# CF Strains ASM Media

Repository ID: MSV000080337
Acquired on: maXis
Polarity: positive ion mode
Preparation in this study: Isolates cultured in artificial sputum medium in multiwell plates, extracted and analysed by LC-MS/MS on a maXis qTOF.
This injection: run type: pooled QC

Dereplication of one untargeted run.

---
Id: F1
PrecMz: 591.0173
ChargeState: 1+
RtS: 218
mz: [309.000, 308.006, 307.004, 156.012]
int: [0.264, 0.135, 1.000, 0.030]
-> Composition C20H18Cl2N8NaO4S2+; not identified further.

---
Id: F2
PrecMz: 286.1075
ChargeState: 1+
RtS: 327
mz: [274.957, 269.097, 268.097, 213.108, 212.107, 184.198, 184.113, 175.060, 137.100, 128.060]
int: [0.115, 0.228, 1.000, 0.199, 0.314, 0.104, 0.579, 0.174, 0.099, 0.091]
ion: [null, null, "C16H14NO3+ (H2O lost)", null, "C14H14NO+ (C2H2O3 lost)", null, "C13H14N+", null, null, null]
-> Likely formula C16H15NO4 ([M+H]+, ion C16H16NO4+).
Chance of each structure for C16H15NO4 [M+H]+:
  Coumarin 343, O=C(O)c1cc2cc3c4c(c2oc1=O)CCCN4CCC3 (50%)
  other (50%)

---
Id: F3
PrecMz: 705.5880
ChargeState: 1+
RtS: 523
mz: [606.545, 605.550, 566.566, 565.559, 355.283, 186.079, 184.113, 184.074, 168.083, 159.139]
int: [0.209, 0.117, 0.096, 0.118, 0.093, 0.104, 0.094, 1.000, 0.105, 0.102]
ion: [null, null, null, null, null, null, "C13H14N+", null, null, "C9H19O2+"]
-> Level 3: SM 34:0;O2 | C39H81N2O6P | [M+H]+. Only the total of carbons and double bonds is known.

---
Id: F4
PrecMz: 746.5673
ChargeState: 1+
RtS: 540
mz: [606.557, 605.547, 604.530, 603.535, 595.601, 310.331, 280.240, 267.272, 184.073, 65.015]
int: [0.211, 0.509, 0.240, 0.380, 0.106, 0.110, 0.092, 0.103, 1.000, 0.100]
ion: ["C35H77NO4P+", "C39H73O4+", "C38H70NO4+", "C39H71O4+", "C39H79O3+", null, null, null, "C5H15NO4P+", null]
-> Composition C41H81NO8P+; not identified further.

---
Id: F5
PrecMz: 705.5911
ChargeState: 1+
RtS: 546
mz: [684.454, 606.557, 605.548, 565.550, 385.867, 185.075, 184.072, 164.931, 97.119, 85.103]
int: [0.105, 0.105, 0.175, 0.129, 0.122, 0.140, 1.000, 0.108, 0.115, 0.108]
ion: [null, "C35H77NO4P+ (C4H5NO2 lost)", null, null, null, null, "C5H15NO4P+", null, null, null]
-> Lipid: SM 34:0;O2 (C39H81N2O6P, [M+H]+).
